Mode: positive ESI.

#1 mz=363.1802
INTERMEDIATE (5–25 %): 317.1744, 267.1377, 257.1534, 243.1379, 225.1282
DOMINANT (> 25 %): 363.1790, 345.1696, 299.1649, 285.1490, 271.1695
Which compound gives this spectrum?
C20H27O6+; most likely C20H26O6 as [M+H]+. No structure assigned. (p = 0.71). RT 8.1 min.
Fragment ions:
  225.1282 = C16H17O+
  243.1379 = C16H19O2+
  257.1534 = C17H21O2+
  267.1377 = C18H19O2+ (C2H8O4 lost)
  271.1695 = C18H23O2+ (C2H4O4 lost)
  285.1490 = C18H21O3+ (C2H6O3 lost)
  299.1649 = C19H23O3+ (CH2O2 + H2O lost)
  317.1744 = C19H25O4+ (CH2O2 lost)
  345.1696 = C20H25O5+ (H2O lost)
  363.1790 = C20H27O6+ (precursor)

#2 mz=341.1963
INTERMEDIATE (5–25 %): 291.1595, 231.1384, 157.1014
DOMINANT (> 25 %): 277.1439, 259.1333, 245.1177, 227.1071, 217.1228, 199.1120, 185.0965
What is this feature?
C18H29O6+; most likely C18H28O6 as [M+H]+. No structure assigned. (p = 0.98). RT 8.0 min.
Fragment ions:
  157.1014 = C12H13+
  185.0965 = C13H13O+
  227.1071 = C15H15O2+
  231.1384 = C15H19O2+
  245.1177 = C15H17O3+ (C3H12O3 lost)
  259.1333 = C16H19O3+ (C2H10O3 lost)
  277.1439 = C16H21O4+ (C2H8O2 lost)
  291.1595 = C17H23O4+ (CH6O2 lost)

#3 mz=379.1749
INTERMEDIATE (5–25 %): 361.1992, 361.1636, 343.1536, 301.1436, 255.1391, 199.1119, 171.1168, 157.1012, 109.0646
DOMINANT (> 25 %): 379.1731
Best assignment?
No confident match or formula. RT 8.1 min.

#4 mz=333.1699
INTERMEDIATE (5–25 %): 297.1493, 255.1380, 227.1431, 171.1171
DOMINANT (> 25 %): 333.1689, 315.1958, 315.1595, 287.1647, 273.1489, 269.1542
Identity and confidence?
The ion is C19H25O5+. (p = 1.00). RT 7.9 min.
Fragment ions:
  171.1171 = C13H15+
  227.1431 = C16H19O+
  255.1380 = C17H19O2+ (C2H6O3 lost)
  269.1542 = C18H21O2+ (CH2O2 + H2O lost)
  273.1489 = C17H21O3+ (C2H4O2 lost)
  287.1647 = C18H23O3+ (CH2O2 lost)
  297.1493 = C19H21O3+ (2 H2O lost)
  315.1595 = C19H23O4+ (H2O lost)
  333.1689 = C19H25O5+ (precursor)

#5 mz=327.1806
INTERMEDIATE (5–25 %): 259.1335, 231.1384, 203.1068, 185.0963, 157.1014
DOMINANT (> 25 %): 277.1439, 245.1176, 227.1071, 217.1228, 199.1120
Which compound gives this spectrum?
The ion is C17H27O6+. (p = 1.00). RT 7.9 min.
Fragment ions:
  157.1014 = C12H13+
  199.1120 = C14H15O+
  217.1228 = C14H17O2+
  227.1071 = C15H15O2+
  231.1384 = C15H19O2+ (C2H8O4 lost)
  245.1176 = C15H17O3+ (C2H10O3 lost)
  259.1335 = C16H19O3+ (CH8O3 lost)
  277.1439 = C16H21O4+ (CH6O2 lost)

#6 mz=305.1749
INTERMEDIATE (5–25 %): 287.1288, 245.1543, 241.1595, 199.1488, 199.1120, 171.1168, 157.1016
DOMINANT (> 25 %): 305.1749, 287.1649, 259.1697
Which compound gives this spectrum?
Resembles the [M+H]+ spectrum of parthenolide (C=C1C(=O)OC2C1CCC(C)=CCCC1(C)OC21, m/z 249.1485); the precursor differs by +C3H4O. (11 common, 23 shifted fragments) Ion C18H25O4+, neutral C18H24O4. Treat the relationship as a lead only. RT 8.0 min.
Fragment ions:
  157.1016 = C12H13+
  171.1168 = C13H15+
  199.1120 = C14H15O+
  241.1595 = C17H21O+ (CH2O2 + H2O lost)
  245.1543 = C16H21O2+ (C2H4O2 lost)
  259.1697 = C17H23O2+ (CH2O2 lost)
  287.1649 = C18H23O3+ (H2O lost)
  305.1749 = C18H25O4+ (precursor)

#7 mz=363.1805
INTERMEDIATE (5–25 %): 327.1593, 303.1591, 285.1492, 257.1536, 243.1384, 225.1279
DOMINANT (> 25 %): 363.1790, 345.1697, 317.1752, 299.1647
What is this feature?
C20H27O6+; most likely C20H26O6 as [M+H]+. No structure assigned. (p = 0.93). RT 7.9 min.
Fragment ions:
  225.1279 = C16H17O+
  243.1384 = C16H19O2+
  257.1536 = C17H21O2+
  285.1492 = C18H21O3+ (C2H6O3 lost)
  299.1647 = C19H23O3+ (CH2O2 + H2O lost)
  303.1591 = C18H23O4+ (C2H4O2 lost)
  317.1752 = C19H25O4+ (CH2O2 lost)
  327.1593 = C20H23O4+ (2 H2O lost)
  345.1697 = C20H25O5+ (H2O lost)
  363.1790 = C20H27O6+ (precursor)

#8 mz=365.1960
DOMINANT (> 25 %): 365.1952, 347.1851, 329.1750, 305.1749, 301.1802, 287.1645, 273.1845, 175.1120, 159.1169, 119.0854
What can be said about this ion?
C20H29O6+; most likely C20H28O6 as [M+H]+. No structure assigned. (p = 0.95). RT 8.2 min.
Fragment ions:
  119.0854 = C9H11+
  159.1169 = C12H15+
  175.1120 = C12H15O+
  273.1845 = C18H25O2+ (C2H4O4 lost)
  287.1645 = C18H23O3+ (C2H6O3 lost)
  301.1802 = C19H25O3+ (CH2O2 + H2O lost)
  305.1749 = C18H25O4+ (C2H4O2 lost)
  329.1750 = C20H25O4+ (2 H2O lost)
  347.1851 = C20H27O5+ (H2O lost)
  365.1952 = C20H29O6+ (precursor)

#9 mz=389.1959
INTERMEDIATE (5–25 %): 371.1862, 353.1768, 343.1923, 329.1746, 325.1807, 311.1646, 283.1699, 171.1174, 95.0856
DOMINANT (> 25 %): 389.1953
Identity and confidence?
The ion is C22H29O6+. (p = 1.00). RT 7.9 min.
Chance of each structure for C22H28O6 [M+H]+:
  0.16 Quassin, COC1=CC(C)C2CC3OC(=O)CC4C(C)=C(OC)C(=O)C(C2(C)C1=O)C34C
  0.05 COC1=CC(C)C2CC3OC(=O)C=C4C(C)C5OCOC5C(C43C)C2(C)C1=O
  0.79 none of these
Fragment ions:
  95.0856 = C7H11+
  171.1174 = C13H15+
  283.1699 = C19H23O2+
  311.1646 = C20H23O3+ (C2H6O3 lost)
  325.1807 = C21H25O3+ (CH2O2 + H2O lost)
  329.1746 = C20H25O4+ (C2H4O2 lost)
  371.1862 = C22H27O5+ (H2O lost)
  389.1953 = C22H29O6+ (precursor)

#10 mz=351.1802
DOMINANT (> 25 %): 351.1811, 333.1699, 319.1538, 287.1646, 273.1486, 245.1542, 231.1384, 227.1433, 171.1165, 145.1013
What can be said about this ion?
C19H27O6+; most likely C19H26O6 as [M+H]+. No structure assigned. (p = 0.87). RT 8.1 min.
Fragment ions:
  145.1013 = C11H13+
  171.1165 = C13H15+
  227.1433 = C16H19O+
  231.1384 = C15H19O2+
  245.1542 = C16H21O2+
  273.1486 = C17H21O3+ (C2H6O3 lost)
  287.1646 = C18H23O3+ (CH2O2 + H2O lost)
  319.1538 = C18H23O5+ (CH4O lost)
  333.1699 = C19H25O5+ (H2O lost)
  351.1811 = C19H27O6+ (precursor)

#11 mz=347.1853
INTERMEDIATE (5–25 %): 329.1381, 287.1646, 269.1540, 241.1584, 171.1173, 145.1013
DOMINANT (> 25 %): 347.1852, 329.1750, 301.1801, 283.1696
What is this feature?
The ion is C20H27O5+. (p = 0.99). RT 8.1 min.
Fragment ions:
  145.1013 = C11H13+
  171.1173 = C13H15+
  241.1584 = C17H21O+
  269.1540 = C18H21O2+ (C2H6O3 lost)
  283.1696 = C19H23O2+ (CH2O2 + H2O lost)
  287.1646 = C18H23O3+ (C2H4O2 lost)
  301.1801 = C19H25O3+ (CH2O2 lost)
  329.1750 = C20H25O4+ (H2O lost)
  347.1852 = C20H27O5+ (precursor)

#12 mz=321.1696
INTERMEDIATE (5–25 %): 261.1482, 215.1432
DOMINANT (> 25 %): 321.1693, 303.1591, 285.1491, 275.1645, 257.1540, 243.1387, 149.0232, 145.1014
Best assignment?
C18H25O5+; most likely C18H24O5 as [M+H]+. No structure assigned. (p = 0.86). RT 8.0 min.
Fragment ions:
  145.1014 = C11H13+
  149.0232 = C8H5O3+
  215.1432 = C15H19O+
  243.1387 = C16H19O2+ (C2H6O3 lost)
  257.1540 = C17H21O2+ (CH2O2 + H2O lost)
  261.1482 = C16H21O3+ (C2H4O2 lost)
  275.1645 = C17H23O3+ (CH2O2 lost)
  285.1491 = C18H21O3+ (2 H2O lost)
  303.1591 = C18H23O4+ (H2O lost)
  321.1693 = C18H25O5+ (precursor)

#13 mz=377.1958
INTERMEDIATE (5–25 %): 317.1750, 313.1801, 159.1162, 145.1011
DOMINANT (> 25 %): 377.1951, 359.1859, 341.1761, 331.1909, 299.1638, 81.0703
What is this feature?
The ion is C21H29O6+. (p = 1.00). RT 8.2 min.
Fragment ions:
  81.0703 = C6H9+
  145.1011 = C11H13+
  159.1162 = C12H15+
  299.1638 = C19H23O3+ (C2H6O3 lost)
  313.1801 = C20H25O3+ (CH2O2 + H2O lost)
  317.1750 = C19H25O4+ (C2H4O2 lost)
  331.1909 = C20H27O4+ (CH2O2 lost)
  341.1761 = C21H25O4+ (2 H2O lost)
  359.1859 = C21H27O5+ (H2O lost)
  377.1951 = C21H29O6+ (precursor)

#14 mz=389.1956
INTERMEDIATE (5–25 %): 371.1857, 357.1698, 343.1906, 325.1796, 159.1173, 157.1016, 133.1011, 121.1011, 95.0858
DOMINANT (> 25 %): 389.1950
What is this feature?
The ion is C22H29O6+. (p = 1.00). RT 8.2 min.
Fragment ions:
  95.0858 = C7H11+
  121.1011 = C9H13+
  133.1011 = C10H13+
  157.1016 = C12H13+
  159.1173 = C12H15+
  325.1796 = C21H25O3+ (CH2O2 + H2O lost)
  343.1906 = C21H27O4+ (CH2O2 lost)
  357.1698 = C21H25O5+ (CH4O lost)
  371.1857 = C22H27O5+ (H2O lost)
  389.1950 = C22H29O6+ (precursor)

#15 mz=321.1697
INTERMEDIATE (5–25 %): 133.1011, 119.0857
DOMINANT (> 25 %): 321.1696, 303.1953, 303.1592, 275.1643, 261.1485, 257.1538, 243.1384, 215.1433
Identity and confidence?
C18H25O5+; most likely C18H24O5 as [M+H]+. No structure assigned. (p = 0.89). RT 8.2 min.
Fragment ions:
  119.0857 = C9H11+
  133.1011 = C10H13+
  215.1433 = C15H19O+
  243.1384 = C16H19O2+ (C2H6O3 lost)
  257.1538 = C17H21O2+ (CH2O2 + H2O lost)
  261.1485 = C16H21O3+ (C2H4O2 lost)
  275.1643 = C17H23O3+ (CH2O2 lost)
  303.1592 = C18H23O4+ (H2O lost)
  321.1696 = C18H25O5+ (precursor)

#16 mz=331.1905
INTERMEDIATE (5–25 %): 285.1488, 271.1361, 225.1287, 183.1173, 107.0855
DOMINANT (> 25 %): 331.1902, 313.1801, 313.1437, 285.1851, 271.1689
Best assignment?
The ion is C20H27O4+. (p = 1.00). RT 8.2 min.
Fragment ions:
  107.0855 = C8H11+
  183.1173 = C14H15+
  271.1689 = C18H23O2+ (C2H4O2 lost)
  285.1488 = C18H21O3+ (C2H6O lost)
  285.1851 = C19H25O2+ (CH2O2 lost)
  313.1801 = C20H25O3+ (H2O lost)
  331.1902 = C20H27O4+ (precursor)

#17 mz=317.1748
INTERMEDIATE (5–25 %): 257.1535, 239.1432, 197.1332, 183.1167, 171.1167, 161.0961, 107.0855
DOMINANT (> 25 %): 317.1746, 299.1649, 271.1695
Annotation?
The ion is C19H25O4+. (p = 1.00). RT 8.2 min.
Fragment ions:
  107.0855 = C8H11+
  161.0961 = C11H13O+
  171.1167 = C13H15+
  183.1167 = C14H15+
  197.1332 = C15H17+
  239.1432 = C17H19O+ (C2H6O3 lost)
  257.1535 = C17H21O2+ (C2H4O2 lost)
  271.1695 = C18H23O2+ (CH2O2 lost)
  299.1649 = C19H23O3+ (H2O lost)
  317.1746 = C19H25O4+ (precursor)

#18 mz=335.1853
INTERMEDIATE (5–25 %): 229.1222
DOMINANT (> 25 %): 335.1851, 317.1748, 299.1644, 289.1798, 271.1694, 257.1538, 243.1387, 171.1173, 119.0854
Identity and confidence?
The ion is C19H27O5+. (p = 1.00). RT 8.2 min.
Fragment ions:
  119.0854 = C9H11+
  171.1173 = C13H15+
  229.1222 = C15H17O2+
  243.1387 = C16H19O2+ (C3H8O3 lost)
  257.1538 = C17H21O2+ (C2H6O3 lost)
  271.1694 = C18H23O2+ (CH2O2 + H2O lost)
  289.1798 = C18H25O3+ (CH2O2 lost)
  299.1644 = C19H23O3+ (2 H2O lost)
  317.1748 = C19H25O4+ (H2O lost)
  335.1851 = C19H27O5+ (precursor)

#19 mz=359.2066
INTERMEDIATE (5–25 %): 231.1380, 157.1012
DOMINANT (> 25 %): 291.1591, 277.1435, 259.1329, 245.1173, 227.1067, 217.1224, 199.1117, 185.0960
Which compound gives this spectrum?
C18H31O7+; most likely C18H30O7 as [M+H]+. No structure assigned. (p = 0.94). RT 8.0 min.
Fragment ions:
  157.1012 = C12H13+
  185.0960 = C13H13O+
  227.1067 = C15H15O2+
  231.1380 = C15H19O2+
  245.1173 = C15H17O3+
  259.1329 = C16H19O3+
  277.1435 = C16H21O4+ (C2H10O3 lost)
  291.1591 = C17H23O4+ (CH8O3 lost)

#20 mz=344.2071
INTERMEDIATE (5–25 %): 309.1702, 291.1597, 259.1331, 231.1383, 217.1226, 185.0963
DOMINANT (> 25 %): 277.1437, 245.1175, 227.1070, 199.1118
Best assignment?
C17H30NO6+; most likely C17H26O6 as [M+NH4]+. No structure assigned. (p = 1.00). RT 7.9 min.
Fragment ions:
  185.0963 = C13H13O+
  199.1118 = C14H15O+
  217.1226 = C14H17O2+
  227.1070 = C15H15O2+
  231.1383 = C15H19O2+
  245.1175 = C15H17O3+ (C2H13NO3 lost)
  259.1331 = C16H19O3+ (CH11NO3 lost)
  277.1437 = C16H21O4+ (CH9NO2 lost)
  291.1597 = C17H23O4+ (2 H2O + NH3 lost)
  309.1702 = C17H25O5+ (H2O + NH3 lost)

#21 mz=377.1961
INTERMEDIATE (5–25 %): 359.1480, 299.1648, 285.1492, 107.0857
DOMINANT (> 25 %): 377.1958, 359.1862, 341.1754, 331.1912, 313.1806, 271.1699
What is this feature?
The ion is C21H29O6+. (p = 1.00). RT 8.0 min.
Fragment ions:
  107.0857 = C8H11+
  271.1699 = C18H23O2+
  285.1492 = C18H21O3+ (C3H8O3 lost)
  299.1648 = C19H23O3+ (C2H6O3 lost)
  313.1806 = C20H25O3+ (CH2O2 + H2O lost)
  331.1912 = C20H27O4+ (CH2O2 lost)
  341.1754 = C21H25O4+ (2 H2O lost)
  359.1862 = C21H27O5+ (H2O lost)
  377.1958 = C21H29O6+ (precursor)

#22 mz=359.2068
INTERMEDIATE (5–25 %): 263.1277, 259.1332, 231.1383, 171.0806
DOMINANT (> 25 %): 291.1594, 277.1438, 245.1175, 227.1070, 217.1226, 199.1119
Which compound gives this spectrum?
C18H31O7+; most likely C18H30O7 as [M+H]+. No structure assigned. (p = 0.94). RT 7.9 min.
Fragment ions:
  171.0806 = C12H11O+
  227.1070 = C15H15O2+
  231.1383 = C15H19O2+
  245.1175 = C15H17O3+
  259.1332 = C16H19O3+
  263.1277 = C15H19O4+ (C3H12O3 lost)
  277.1438 = C16H21O4+ (C2H10O3 lost)
  291.1594 = C17H23O4+ (CH8O3 lost)

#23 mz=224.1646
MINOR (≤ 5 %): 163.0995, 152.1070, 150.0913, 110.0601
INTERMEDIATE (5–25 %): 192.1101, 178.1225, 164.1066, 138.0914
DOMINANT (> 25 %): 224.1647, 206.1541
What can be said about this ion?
C13H22NO2+; most likely C13H21NO2 as [M+H]+. No structure assigned. (p = 0.84). RT 8.2 min.
Fragment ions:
  110.0601 = C6H8NO+
  138.0914 = C8H12NO+ (C5H10O lost)
  150.0913 = C9H12NO+ (C4H10O lost)
  152.1070 = C9H14NO+ (C4H8O lost)
  164.1066 = C10H14NO+ (C3H8O lost)
  178.1225 = C11H16NO+ (C2H6O lost)
  206.1541 = C13H20NO+ (H2O lost)
  224.1647 = C13H22NO2+ (precursor)

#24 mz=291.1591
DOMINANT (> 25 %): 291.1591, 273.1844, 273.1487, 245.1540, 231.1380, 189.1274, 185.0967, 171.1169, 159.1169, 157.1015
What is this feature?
The ion is C17H23O4+. (p = 1.00). RT 8.2 min.
Fragment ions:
  157.1015 = C12H13+
  159.1169 = C12H15+
  171.1169 = C13H15+
  185.0967 = C13H13O+
  189.1274 = C13H17O+
  231.1380 = C15H19O2+ (C2H4O2 lost)
  245.1540 = C16H21O2+ (CH2O2 lost)
  273.1487 = C17H21O3+ (H2O lost)
  291.1591 = C17H23O4+ (precursor)

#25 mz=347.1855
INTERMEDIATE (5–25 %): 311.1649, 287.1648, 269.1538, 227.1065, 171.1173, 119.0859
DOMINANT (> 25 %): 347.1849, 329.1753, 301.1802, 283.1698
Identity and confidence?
The ion is C20H27O5+. (p = 0.99). RT 8.0 min.
Fragment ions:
  119.0859 = C9H11+
  171.1173 = C13H15+
  227.1065 = C15H15O2+
  269.1538 = C18H21O2+ (C2H6O3 lost)
  283.1698 = C19H23O2+ (CH2O2 + H2O lost)
  287.1648 = C18H23O3+ (C2H4O2 lost)
  301.1802 = C19H25O3+ (CH2O2 lost)
  311.1649 = C20H23O3+ (2 H2O lost)
  329.1753 = C20H25O4+ (H2O lost)
  347.1849 = C20H27O5+ (precursor)

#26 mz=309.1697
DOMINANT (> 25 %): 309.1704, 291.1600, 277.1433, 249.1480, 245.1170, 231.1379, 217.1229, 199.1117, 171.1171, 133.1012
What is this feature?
The ion is C17H25O5+. (p = 1.00). RT 8.2 min.
Fragment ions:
  133.1012 = C10H13+
  171.1171 = C13H15+
  199.1117 = C14H15O+
  217.1229 = C14H17O2+ (C3H8O3 lost)
  231.1379 = C15H19O2+ (C2H6O3 lost)
  245.1170 = C15H17O3+ (C2H8O2 lost)
  249.1480 = C15H21O3+ (C2H4O2 lost)
  277.1433 = C16H21O4+ (CH4O lost)
  291.1600 = C17H23O4+ (H2O lost)
  309.1704 = C17H25O5+ (precursor)

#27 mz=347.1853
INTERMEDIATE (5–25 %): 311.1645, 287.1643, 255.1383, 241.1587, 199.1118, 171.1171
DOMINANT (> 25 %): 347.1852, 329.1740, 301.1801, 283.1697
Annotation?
The ion is C20H27O5+. (p = 1.00). RT 8.2 min.
Fragment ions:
  171.1171 = C13H15+
  199.1118 = C14H15O+
  241.1587 = C17H21O+
  255.1383 = C17H19O2+ (C3H8O3 lost)
  283.1697 = C19H23O2+ (CH2O2 + H2O lost)
  287.1643 = C18H23O3+ (C2H4O2 lost)
  301.1801 = C19H25O3+ (CH2O2 lost)
  311.1645 = C20H23O3+ (2 H2O lost)
  329.1740 = C20H25O4+ (H2O lost)
  347.1852 = C20H27O5+ (precursor)

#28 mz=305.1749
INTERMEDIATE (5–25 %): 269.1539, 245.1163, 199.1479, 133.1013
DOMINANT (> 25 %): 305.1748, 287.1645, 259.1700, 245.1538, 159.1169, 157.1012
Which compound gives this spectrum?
The ion is C18H25O4+. (p = 1.00). RT 8.3 min.
Fragment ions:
  133.1013 = C10H13+
  157.1012 = C12H13+
  159.1169 = C12H15+
  199.1479 = C15H19+
  245.1538 = C16H21O2+ (C2H4O2 lost)
  259.1700 = C17H23O2+ (CH2O2 lost)
  269.1539 = C18H21O2+ (2 H2O lost)
  287.1645 = C18H23O3+ (H2O lost)
  305.1748 = C18H25O4+ (precursor)

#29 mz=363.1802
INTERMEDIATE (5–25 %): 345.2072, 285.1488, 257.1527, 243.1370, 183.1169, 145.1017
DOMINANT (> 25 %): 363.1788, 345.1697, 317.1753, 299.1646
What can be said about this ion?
C20H27O6+; most likely C20H26O6 as [M+H]+. No structure assigned. (p = 0.93). RT 8.2 min.
Fragment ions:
  145.1017 = C11H13+
  183.1169 = C14H15+
  285.1488 = C18H21O3+ (C2H6O3 lost)
  299.1646 = C19H23O3+ (CH2O2 + H2O lost)
  317.1753 = C19H25O4+ (CH2O2 lost)
  345.1697 = C20H25O5+ (H2O lost)
  363.1788 = C20H27O6+ (precursor)

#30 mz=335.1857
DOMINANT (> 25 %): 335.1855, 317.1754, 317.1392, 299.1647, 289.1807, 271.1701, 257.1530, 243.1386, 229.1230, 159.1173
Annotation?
The ion is C19H27O5+. (p = 1.00). RT 7.9 min.
Fragment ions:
  159.1173 = C12H15+
  229.1230 = C15H17O2+
  243.1386 = C16H19O2+ (C3H8O3 lost)
  257.1530 = C17H21O2+ (C2H6O3 lost)
  271.1701 = C18H23O2+ (CH2O2 + H2O lost)
  289.1807 = C18H25O3+ (CH2O2 lost)
  299.1647 = C19H23O3+ (2 H2O lost)
  317.1754 = C19H25O4+ (H2O lost)
  335.1855 = C19H27O5+ (precursor)

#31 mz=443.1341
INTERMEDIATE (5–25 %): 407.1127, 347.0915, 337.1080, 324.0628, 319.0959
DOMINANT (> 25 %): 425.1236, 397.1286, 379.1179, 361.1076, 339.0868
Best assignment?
The ion is C23H23O9+. (p = 1.00). RT 7.9 min.
Fragment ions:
  319.0959 = C20H15O4+
  337.1080 = C20H17O5+
  339.0868 = C19H15O6+
  347.0915 = C21H15O5+ (C2H8O4 lost)
  361.1076 = C22H17O5+ (CH6O4 lost)
  379.1179 = C22H19O6+ (CH2O2 + H2O lost)
  397.1286 = C22H21O7+ (CH2O2 lost)
  407.1127 = C23H19O7+ (2 H2O lost)
  425.1236 = C23H21O8+ (H2O lost)

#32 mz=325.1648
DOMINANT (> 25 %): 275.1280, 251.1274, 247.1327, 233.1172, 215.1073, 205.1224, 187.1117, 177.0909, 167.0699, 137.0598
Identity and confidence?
C17H25O6+; most likely C17H24O6 as [M+H]+. No structure assigned. (p = 0.85). RT 8.2 min.
Fragment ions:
  137.0598 = C8H9O2+
  167.0699 = C9H11O3+
  177.0909 = C11H13O2+
  187.1117 = C13H15O+
  205.1224 = C13H17O2+
  215.1073 = C14H15O2+
  233.1172 = C14H17O3+ (C3H8O3 lost)
  247.1327 = C15H19O3+ (C2H6O3 lost)
  251.1274 = C14H19O4+ (C3H6O2 lost)
  275.1280 = C16H19O4+ (CH6O2 lost)

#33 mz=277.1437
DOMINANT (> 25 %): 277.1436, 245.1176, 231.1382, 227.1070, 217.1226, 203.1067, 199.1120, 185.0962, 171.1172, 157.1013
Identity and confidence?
The ion is C16H21O4+. (p = 1.00). RT 8.0 min.
Fragment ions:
  157.1013 = C12H13+
  171.1172 = C13H15+
  185.0962 = C13H13O+ (C3H8O3 lost)
  199.1120 = C14H15O+ (C2H6O3 lost)
  203.1067 = C13H15O2+ (C3H6O2 lost)
  217.1226 = C14H17O2+ (C2H4O2 lost)
  227.1070 = C15H15O2+ (CH6O2 lost)
  231.1382 = C15H19O2+ (CH2O2 lost)
  245.1176 = C15H17O3+ (CH4O lost)
  277.1436 = C16H21O4+ (precursor)

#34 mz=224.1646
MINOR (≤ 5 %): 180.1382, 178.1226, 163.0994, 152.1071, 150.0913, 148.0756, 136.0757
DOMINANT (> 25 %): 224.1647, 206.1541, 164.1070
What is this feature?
C13H22NO2+; most likely C13H21NO2 as [M+H]+. No structure assigned. (p = 0.86). RT 8.0 min.
Fragment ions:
  150.0913 = C9H12NO+ (C4H10O lost)
  152.1071 = C9H14NO+ (C4H8O lost)
  164.1070 = C10H14NO+ (C3H8O lost)
  178.1226 = C11H16NO+ (C2H6O lost)
  206.1541 = C13H20NO+ (H2O lost)
  224.1647 = C13H22NO2+ (precursor)

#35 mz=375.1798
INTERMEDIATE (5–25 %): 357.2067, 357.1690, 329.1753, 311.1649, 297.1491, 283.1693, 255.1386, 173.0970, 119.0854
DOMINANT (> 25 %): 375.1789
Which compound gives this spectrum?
The ion is C21H27O6+. (p = 1.00). RT 8.1 min.
Fragment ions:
  119.0854 = C9H11+
  173.0970 = C12H13O+
  255.1386 = C17H19O2+
  283.1693 = C19H23O2+ (C2H4O4 lost)
  297.1491 = C19H21O3+ (C2H6O3 lost)
  311.1649 = C20H23O3+ (CH2O2 + H2O lost)
  329.1753 = C20H25O4+ (CH2O2 lost)
  357.1690 = C21H25O5+ (H2O lost)
  375.1789 = C21H27O6+ (precursor)

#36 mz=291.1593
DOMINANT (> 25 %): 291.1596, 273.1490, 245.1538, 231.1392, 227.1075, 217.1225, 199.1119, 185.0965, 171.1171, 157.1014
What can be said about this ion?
The ion is C17H23O4+. (p = 1.00). RT 8.0 min.
Fragment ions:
  157.1014 = C12H13+
  171.1171 = C13H15+
  185.0965 = C13H13O+
  199.1119 = C14H15O+ (C3H8O3 lost)
  217.1225 = C14H17O2+ (C3H6O2 lost)
  227.1075 = C15H15O2+ (C2H8O2 lost)
  245.1538 = C16H21O2+ (CH2O2 lost)
  273.1490 = C17H21O3+ (H2O lost)
  291.1596 = C17H23O4+ (precursor)

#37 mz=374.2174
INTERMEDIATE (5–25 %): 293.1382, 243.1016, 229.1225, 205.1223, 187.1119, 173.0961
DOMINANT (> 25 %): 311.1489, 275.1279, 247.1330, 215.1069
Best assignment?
C18H32NO7+; most likely C18H28O7 as [M+NH4]+. No structure assigned. (p = 0.97). RT 8.2 min.
Fragment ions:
  173.0961 = C12H13O+
  187.1119 = C13H15O+
  205.1223 = C13H17O2+
  229.1225 = C15H17O2+
  243.1016 = C15H15O3+
  247.1330 = C15H19O3+
  275.1279 = C16H19O4+ (C2H13NO3 lost)
  293.1382 = C16H21O5+ (C2H11NO2 lost)
  311.1489 = C16H23O6+ (C2H9NO lost)

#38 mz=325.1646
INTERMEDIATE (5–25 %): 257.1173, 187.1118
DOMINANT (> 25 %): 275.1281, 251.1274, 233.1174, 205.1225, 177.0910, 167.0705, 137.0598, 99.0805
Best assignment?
C17H25O6+; most likely C17H24O6 as [M+H]+. No structure assigned. (p = 0.87). RT 8.1 min.
Fragment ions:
  99.0805 = C6H11O+
  137.0598 = C8H9O2+
  167.0705 = C9H11O3+
  177.0910 = C11H13O2+
  187.1118 = C13H15O+
  205.1225 = C13H17O2+
  233.1174 = C14H17O3+ (C3H8O3 lost)
  251.1274 = C14H19O4+ (C3H6O2 lost)
  257.1173 = C16H17O3+ (CH8O3 lost)
  275.1281 = C16H19O4+ (CH6O2 lost)

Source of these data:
Source given for the study: environmental samples
Instrument: Q Exactive
Preparation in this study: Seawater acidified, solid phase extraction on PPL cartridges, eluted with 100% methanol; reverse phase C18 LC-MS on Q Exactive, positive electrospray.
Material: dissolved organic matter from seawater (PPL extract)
Extract: solid phase extraction (PPL), methanol
Method: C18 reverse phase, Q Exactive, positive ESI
Dataset: Lab ETNP 2017 and 2018
Repository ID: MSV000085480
